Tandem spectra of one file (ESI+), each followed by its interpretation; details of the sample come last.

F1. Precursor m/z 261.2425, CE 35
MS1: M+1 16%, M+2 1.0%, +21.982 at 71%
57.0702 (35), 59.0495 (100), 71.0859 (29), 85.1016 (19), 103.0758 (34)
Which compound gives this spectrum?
Likely formula C15H32O3 ([M+H]+, ion C15H33O3+). Class: Organooxygen compounds. Eluted at 8.5 min.
Structure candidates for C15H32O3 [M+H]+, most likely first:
1-[2-(2-methoxyethoxy)ethoxy]decane, CCCCCCCCCCOCCOCCOC: 0.45
not listed: 0.55
Annotated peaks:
m/z 103.0758 C5H11O2+
m/z 85.1016 C6H13+
m/z 71.0859 C5H11+
m/z 59.0495 C3H7O+
m/z 57.0702 C4H9+

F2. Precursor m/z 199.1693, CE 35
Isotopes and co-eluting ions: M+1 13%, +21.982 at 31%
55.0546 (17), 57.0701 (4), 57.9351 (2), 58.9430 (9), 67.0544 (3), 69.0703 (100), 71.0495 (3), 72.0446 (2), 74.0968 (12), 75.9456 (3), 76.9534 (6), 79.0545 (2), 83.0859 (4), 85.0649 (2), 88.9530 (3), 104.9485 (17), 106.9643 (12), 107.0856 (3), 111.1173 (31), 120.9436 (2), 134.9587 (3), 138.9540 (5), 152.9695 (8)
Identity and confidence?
Ion formula C12H23O2+; adduct and structure open. Eluted at 8.5 min.
Annotated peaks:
m/z 111.1173 C8H15+ (C4H8O2 lost)
m/z 83.0859 C6H11+
m/z 69.0703 C5H9+
m/z 55.0546 C4H7+

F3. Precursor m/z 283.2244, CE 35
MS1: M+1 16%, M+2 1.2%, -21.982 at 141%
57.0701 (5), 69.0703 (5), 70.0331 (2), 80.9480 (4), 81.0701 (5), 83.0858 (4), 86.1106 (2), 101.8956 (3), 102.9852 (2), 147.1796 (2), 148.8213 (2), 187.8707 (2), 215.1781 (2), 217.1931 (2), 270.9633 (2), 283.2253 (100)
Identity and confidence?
Likely formula C15H32O3 ([M+Na]+, ion C15H32NaO3+). This ion alone may not settle the call. Eluted at 8.5 min.
Annotated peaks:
m/z 283.2253 precursor
m/z 83.0858 C6H11+
m/z 81.0701 C6H9+
m/z 69.0703 C5H9+
m/z 57.0701 C4H9+

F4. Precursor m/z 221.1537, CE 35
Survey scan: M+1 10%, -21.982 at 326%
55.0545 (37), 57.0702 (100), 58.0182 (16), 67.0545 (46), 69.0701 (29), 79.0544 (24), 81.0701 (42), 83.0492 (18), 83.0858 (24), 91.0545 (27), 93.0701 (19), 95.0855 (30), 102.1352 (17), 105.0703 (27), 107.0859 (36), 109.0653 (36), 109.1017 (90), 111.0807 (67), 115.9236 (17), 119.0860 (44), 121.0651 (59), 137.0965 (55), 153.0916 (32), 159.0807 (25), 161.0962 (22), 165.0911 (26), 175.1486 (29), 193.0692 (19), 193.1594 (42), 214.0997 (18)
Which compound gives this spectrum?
Ion formula C14H21O2+; adduct and structure open. Eluted at 8.5 min.
Annotated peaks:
m/z 193.1594 C13H21O+ (CO lost)
m/z 175.1486 C13H19+ (CH2O2 lost)
m/z 165.0911 C10H13O2+ (C4H8 lost)
m/z 161.0962 C11H13O+ (C3H8O lost)
m/z 159.0807 C11H11O+ (C3H10O lost)
m/z 153.0916 C9H13O2+ (C5H8 lost)
m/z 137.0965 C9H13O+ (C5H8O lost)
m/z 121.0651 C8H9O+
m/z 119.0860 C9H11+
m/z 111.0807 C7H11O+
m/z 109.1017 C8H13+
m/z 109.0653 C7H9O+
m/z 107.0859 C8H11+
m/z 105.0703 C8H9+
m/z 95.0855 C7H11+
m/z 93.0701 C7H9+
m/z 91.0545 C7H7+
m/z 83.0858 C6H11+
m/z 83.0492 C5H7O+
m/z 81.0701 C6H9+
m/z 79.0544 C6H7+
m/z 69.0701 C5H9+
m/z 67.0545 C5H7+
m/z 57.0702 C4H9+
m/z 55.0545 C4H7+

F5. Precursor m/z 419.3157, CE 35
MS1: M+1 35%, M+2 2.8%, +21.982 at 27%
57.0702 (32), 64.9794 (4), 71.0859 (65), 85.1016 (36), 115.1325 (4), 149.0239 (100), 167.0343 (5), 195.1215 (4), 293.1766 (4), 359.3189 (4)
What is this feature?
C26H43O4+ fits the precursor and fragments; [M+H]+ of C26H42O4. Structure not assigned. Eluted at 8.5 min.
Annotated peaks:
m/z 167.0343 C8H7O4+
m/z 149.0239 C8H5O3+
m/z 85.1016 C6H13+
m/z 71.0859 C5H11+
m/z 57.0702 C4H9+

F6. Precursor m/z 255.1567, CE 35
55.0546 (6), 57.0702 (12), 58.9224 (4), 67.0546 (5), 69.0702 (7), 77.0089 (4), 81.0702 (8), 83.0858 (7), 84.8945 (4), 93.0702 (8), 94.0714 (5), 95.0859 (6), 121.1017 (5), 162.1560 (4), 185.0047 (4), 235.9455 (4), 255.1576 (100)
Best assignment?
Ion formula C12H24NaO4+; adduct and structure open. This ion alone may not settle the call. Eluted at 8.5 min.
Annotated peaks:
m/z 255.1576 precursor
m/z 121.1017 C9H13+
m/z 95.0859 C7H11+
m/z 93.0702 C7H9+
m/z 83.0858 C6H11+
m/z 81.0702 C6H9+
m/z 69.0702 C5H9+
m/z 67.0546 C5H7+
m/z 57.0702 C4H9+
m/z 55.0546 C4H7+

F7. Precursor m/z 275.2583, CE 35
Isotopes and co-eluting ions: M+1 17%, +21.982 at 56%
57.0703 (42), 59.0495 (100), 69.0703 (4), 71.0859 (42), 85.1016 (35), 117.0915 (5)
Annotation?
Likely formula C16H34O3 ([M+H]+, ion C16H35O3+). Eluted at 8.6 min.
Structure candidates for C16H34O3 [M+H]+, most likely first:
1-(1-decoxypropan-2-yloxy)propan-2-ol, CCCCCCCCCCOCC(C)OCC(C)O: 0.11
CC(C)CCCC(C)CCOCC(C)OCC(C)O (in silico): 0.08
not listed: 0.81
Annotated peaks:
m/z 117.0915 C6H13O2+
m/z 85.1016 C6H13+
m/z 71.0859 C5H11+
m/z 59.0495 C3H7O+
m/z 57.0703 C4H9+

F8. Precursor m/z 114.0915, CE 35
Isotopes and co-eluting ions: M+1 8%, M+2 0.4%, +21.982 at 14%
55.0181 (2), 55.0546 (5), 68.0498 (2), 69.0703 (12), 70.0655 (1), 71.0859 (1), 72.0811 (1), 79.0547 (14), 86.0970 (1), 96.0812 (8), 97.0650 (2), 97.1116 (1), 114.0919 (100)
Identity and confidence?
Ion formula C6H12NO+; adduct and structure open. Eluted at 8.6 min.
Annotated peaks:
m/z 114.0919 precursor
m/z 97.0650 C6H9O+ (NH3 lost)
m/z 96.0812 C6H10N+ (H2O lost)
m/z 86.0970 C5H12N+ (CO lost)
m/z 79.0547 C6H7+ (H2O + NH3 lost)
m/z 72.0811 C4H10N+ (C2H2O lost)
m/z 71.0859 C5H11+ (HNCO lost)
m/z 70.0655 C4H8N+ (C2H4O lost)
m/z 69.0703 C5H9+ (CH3NO lost)
m/z 68.0498 C4H6N+ (C2H6O lost)
m/z 55.0546 C4H7+ (C2H5NO lost)
m/z 55.0181 C3H3O+ (C3H9N lost)

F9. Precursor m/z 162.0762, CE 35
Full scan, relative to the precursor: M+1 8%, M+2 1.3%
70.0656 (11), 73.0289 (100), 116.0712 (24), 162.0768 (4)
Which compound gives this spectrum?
Ion formula C6H12NO4+; adduct and structure open. Eluted at 8.6 min.
Annotated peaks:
m/z 162.0768 precursor
m/z 116.0712 C5H10NO2+ (CH2O2 lost)
m/z 73.0289 C3H5O2+ (C3H7NO2 lost)
m/z 70.0656 C4H8N+ (C2H4O4 lost)

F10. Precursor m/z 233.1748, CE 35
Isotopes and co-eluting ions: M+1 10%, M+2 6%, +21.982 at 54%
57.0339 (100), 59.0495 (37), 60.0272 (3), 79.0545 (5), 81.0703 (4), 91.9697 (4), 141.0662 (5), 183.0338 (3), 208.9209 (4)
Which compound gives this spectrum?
Ion formula C12H25O4+; adduct and structure open. Eluted at 8.6 min.
Structure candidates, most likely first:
C=CCOCC(C)OCC(C)OCC(C)O as [M+H]+: 0.05
Tetrapropylene glycol, CC(O)COC(C)COC(C)COC(C)CO as [M+H-H2O]+: 0.05
not listed: 0.90
Annotated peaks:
m/z 79.0545 C6H7+
m/z 59.0495 C3H7O+
m/z 57.0339 C3H5O+

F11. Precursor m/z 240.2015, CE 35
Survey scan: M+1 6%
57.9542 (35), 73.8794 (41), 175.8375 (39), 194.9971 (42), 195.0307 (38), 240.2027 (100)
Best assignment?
Not annotated. Eluted at 8.6 min.

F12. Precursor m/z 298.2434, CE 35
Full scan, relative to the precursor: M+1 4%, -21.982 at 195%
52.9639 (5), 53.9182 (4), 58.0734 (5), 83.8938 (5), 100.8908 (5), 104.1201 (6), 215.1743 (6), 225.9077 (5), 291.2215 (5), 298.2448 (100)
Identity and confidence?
Unassigned. Eluted at 8.6 min.

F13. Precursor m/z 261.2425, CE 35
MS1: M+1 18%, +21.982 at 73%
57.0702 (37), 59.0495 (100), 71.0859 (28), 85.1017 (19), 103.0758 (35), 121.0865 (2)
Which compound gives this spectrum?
Likely formula C15H32O3 ([M+H]+, ion C15H33O3+). Class: Organooxygen compounds. Eluted at 8.6 min.
Structure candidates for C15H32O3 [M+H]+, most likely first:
1-[2-(2-methoxyethoxy)ethoxy]decane, CCCCCCCCCCOCCOCCOC: 0.45
not listed: 0.55
Annotated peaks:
m/z 103.0758 C5H11O2+
m/z 85.1017 C6H13+
m/z 71.0859 C5H11+
m/z 59.0495 C3H7O+
m/z 57.0702 C4H9+

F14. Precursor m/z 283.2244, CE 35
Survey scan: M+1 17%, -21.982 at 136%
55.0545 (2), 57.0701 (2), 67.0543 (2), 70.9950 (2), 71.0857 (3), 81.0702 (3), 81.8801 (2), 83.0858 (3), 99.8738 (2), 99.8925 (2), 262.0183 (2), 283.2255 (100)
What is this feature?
Likely formula C15H32O3 ([M+Na]+, ion C15H32NaO3+). Class: Organooxygen compounds. This ion alone may not settle the call. Eluted at 8.6 min.
Annotated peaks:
m/z 283.2255 precursor
m/z 83.0858 C6H11+
m/z 81.0702 C6H9+
m/z 71.0857 C5H11+
m/z 67.0543 C5H7+
m/z 57.0701 C4H9+
m/z 55.0545 C4H7+

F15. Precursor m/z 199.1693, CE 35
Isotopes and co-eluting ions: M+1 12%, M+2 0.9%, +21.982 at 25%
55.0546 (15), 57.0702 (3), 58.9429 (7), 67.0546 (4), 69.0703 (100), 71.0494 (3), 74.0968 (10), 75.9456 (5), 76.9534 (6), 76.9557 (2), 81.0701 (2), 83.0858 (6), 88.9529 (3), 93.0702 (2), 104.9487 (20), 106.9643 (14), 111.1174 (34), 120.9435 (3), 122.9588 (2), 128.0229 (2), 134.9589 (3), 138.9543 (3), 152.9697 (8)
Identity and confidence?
Ion formula C12H23O2+; adduct and structure open. Eluted at 8.6 min.
Annotated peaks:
m/z 111.1174 C8H15+ (C4H8O2 lost)
m/z 83.0858 C6H11+
m/z 69.0703 C5H9+
m/z 67.0546 C5H7+
m/z 55.0546 C4H7+

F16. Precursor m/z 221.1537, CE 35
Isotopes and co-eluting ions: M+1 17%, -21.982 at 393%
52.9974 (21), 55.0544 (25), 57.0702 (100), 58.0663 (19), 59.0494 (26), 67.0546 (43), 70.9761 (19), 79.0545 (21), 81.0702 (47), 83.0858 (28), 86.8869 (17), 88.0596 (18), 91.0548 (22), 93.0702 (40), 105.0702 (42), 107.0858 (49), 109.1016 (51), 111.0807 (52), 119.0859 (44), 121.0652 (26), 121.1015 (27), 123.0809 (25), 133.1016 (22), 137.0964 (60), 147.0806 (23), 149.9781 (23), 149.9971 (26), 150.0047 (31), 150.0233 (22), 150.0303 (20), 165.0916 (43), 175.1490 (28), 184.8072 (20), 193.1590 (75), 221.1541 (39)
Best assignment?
Ion formula C14H21O2+; adduct and structure open. Eluted at 8.6 min.
Annotated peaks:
m/z 221.1541 precursor
m/z 193.1590 C13H21O+ (CO lost)
m/z 175.1490 C13H19+ (CH2O2 lost)
m/z 165.0916 C10H13O2+ (C4H8 lost)
m/z 147.0806 C10H11O+ (C4H10O lost)
m/z 137.0964 C9H13O+ (C5H8O lost)
m/z 133.1016 C10H13+ (C4H8O2 lost)
m/z 123.0809 C8H11O+ (C6H10O lost)
m/z 121.1015 C9H13+
m/z 121.0652 C8H9O+
m/z 119.0859 C9H11+
m/z 111.0807 C7H11O+
m/z 109.1016 C8H13+
m/z 107.0858 C8H11+
m/z 105.0702 C8H9+
m/z 93.0702 C7H9+
m/z 91.0548 C7H7+
m/z 83.0858 C6H11+
m/z 81.0702 C6H9+
m/z 79.0545 C6H7+
m/z 67.0546 C5H7+
m/z 59.0494 C3H7O+
m/z 57.0702 C4H9+
m/z 55.0544 C4H7+

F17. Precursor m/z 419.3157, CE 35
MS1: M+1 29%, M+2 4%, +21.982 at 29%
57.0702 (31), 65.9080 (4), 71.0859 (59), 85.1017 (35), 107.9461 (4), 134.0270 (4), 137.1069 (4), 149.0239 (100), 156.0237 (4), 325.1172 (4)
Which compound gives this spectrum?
Formula only (level 4): C26H42O4, [M+H]+. Eluted at 8.6 min.
Annotated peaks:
m/z 149.0239 C8H5O3+
m/z 85.1017 C6H13+
m/z 71.0859 C5H11+
m/z 57.0702 C4H9+

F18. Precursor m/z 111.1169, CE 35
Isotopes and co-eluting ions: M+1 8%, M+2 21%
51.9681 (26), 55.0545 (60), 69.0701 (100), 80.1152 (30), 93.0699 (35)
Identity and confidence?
Ion formula C8H15+; adduct and structure open. Eluted at 8.6 min.
Annotated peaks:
m/z 69.0701 C5H9+ (C3H6 lost)
m/z 55.0545 C4H7+ (C4H8 lost)

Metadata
Sample origin: Vibrio cholerae
Instrument: Thermo Fusion Orbitrap
Sample: method: rp pos; material: bacterial cells; strain: N16961 background; factor: mutanat; sample source: Bacterial origin
Dataset: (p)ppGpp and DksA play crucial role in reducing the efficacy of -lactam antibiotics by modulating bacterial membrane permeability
